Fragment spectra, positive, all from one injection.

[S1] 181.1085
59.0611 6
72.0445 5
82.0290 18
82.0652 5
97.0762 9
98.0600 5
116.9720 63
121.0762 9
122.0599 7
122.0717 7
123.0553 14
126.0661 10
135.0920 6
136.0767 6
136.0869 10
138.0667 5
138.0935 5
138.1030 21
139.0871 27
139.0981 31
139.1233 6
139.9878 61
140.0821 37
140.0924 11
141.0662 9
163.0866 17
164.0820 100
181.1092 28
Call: Composition C8H13N4O+; not identified further. tR 6.0 min.
Peaks: 59.0611 = C2H7N2+ (loss of C6H6N2O); 72.0445 = C3H6NO+ (loss of C5H7N3); 82.0290 = C4H4NO+ (loss of C4H9N3); 82.0652 = C5H8N+ (loss of C3H5N3O); 97.0762 = C5H9N2+ (loss of C3H4N2O); 98.0600 = C5H8NO+ (loss of C3H5N3); 121.0762 = C7H9N2+ (loss of CH4N2O); 122.0599 = C7H8NO+ (loss of CH5N3); 122.0717 = C6H8N3+ (loss of C2H5NO); 123.0553 = C6H7N2O+ (loss of C2H6N2); 126.0661 = C5H8N3O+ (loss of C3H5N); 136.0869 = C7H10N3+ (loss of CH3NO); 138.0667 = C6H8N3O+ (loss of C2H5N); 138.1030 = C7H12N3+ (loss of HNCO); 139.0871 = C7H11N2O+ (loss of CH2N2); 139.0981 = C6H11N4+ (loss of C2H2O); 140.0821 = C6H10N3O+ (loss of C2H3N); 164.0820 = C8H10N3O+ (loss of NH3); 181.1092 = C8H13N4O+ precursor

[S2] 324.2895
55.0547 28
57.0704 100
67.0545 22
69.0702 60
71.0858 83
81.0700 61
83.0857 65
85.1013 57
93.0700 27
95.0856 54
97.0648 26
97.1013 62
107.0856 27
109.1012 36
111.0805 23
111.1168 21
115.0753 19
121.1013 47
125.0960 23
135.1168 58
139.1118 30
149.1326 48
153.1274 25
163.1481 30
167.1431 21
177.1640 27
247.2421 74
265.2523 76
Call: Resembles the [M+H]+ spectrum of FA 18:1 amide (m/z 282.2791); the precursor differs by +C2H2O. Formula C20H37NO2, [M+H]+. Reads as an acetyl group added. The scaffold is a hypothesis. tR 4.7 min.
Peaks: 55.0547 = C4H7+; 57.0704 = C4H9+; 67.0545 = C5H7+; 69.0702 = C5H9+; 71.0858 = C5H11+; 81.0700 = C6H9+; 83.0857 = C6H11+; 85.1013 = C6H13+; 93.0700 = C7H9+; 95.0856 = C7H11+; 97.0648 = C6H9O+; 97.1013 = C7H13+; 107.0856 = C8H11+; 109.1012 = C8H13+; 111.0805 = C7H11O+; 111.1168 = C8H15+; 121.1013 = C9H13+; 125.0960 = C8H13O+ (loss of C12H25NO); 135.1168 = C10H15+ (loss of C10H23NO2); 139.1118 = C9H15O+ (loss of C11H23NO); 149.1326 = C11H17+ (loss of C9H21NO2); 153.1274 = C10H17O+ (loss of C10H21NO); 163.1481 = C12H19+ (loss of C8H19NO2); 167.1431 = C11H19O+ (loss of C9H19NO); 177.1640 = C13H21+ (loss of C7H17NO2); 247.2421 = C18H31+ (loss of C2H7NO2); 265.2523 = C18H33O+ (loss of C2H5NO)

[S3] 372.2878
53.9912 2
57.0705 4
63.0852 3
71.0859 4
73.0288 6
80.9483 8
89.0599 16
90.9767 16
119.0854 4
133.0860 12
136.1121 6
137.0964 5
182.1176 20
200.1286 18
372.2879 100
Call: Composition C22H39NNaO2+; not identified further. This ion alone may not settle the call. tR 5.0 min.
Peaks: 57.0705 = C4H9+; 71.0859 = C5H11+; 73.0288 = C3H5O2+; 119.0854 = C9H11+; 136.1121 = C9H14N+; 137.0964 = C9H13O+; 182.1176 = C10H16NO2+ (loss of C12H23Na); 372.2879 = C22H39NNaO2+ precursor

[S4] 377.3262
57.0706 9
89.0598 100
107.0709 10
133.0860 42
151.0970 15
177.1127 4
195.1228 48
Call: Likely formula C21H44O5 ([M+H]+, ion C21H45O5+). tR 5.1 min.
Peaks: 57.0706 = C4H9+; 107.0709 = C4H11O3+; 151.0970 = C6H15O4+; 195.1228 = C8H19O5+ (loss of C13H26)
Ranked candidates for C21H44O5 [M+H]+: 46% 2-[2-[2-(2-tridecoxyethoxy)ethoxy]ethoxy]ethanol, CCCCCCCCCCCCCOCCOCCOCCOCCO; 3% 2-[2-[2-[2-(11-methyldodecoxy)ethoxy]ethoxy]ethoxy]ethanol, CC(C)CCCCCCCCCCOCCOCCOCCOCCO; 51% something else

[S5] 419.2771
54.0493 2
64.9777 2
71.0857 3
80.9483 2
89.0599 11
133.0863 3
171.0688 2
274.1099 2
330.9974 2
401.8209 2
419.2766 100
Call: Likely formula C23H40O5 ([M+Na]+, ion C23H40NaO5+). This ion alone may not settle the call. tR 4.8 min.
Peaks: 71.0857 = C5H11+; 419.2766 = C23H40NaO5+ precursor

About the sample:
Source given for the study: environmental samples
Instrument: Q Exactive
Preparation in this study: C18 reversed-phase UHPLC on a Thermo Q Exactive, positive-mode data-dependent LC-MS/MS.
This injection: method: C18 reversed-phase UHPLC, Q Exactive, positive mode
Data set: EMP 500 Metabolomics
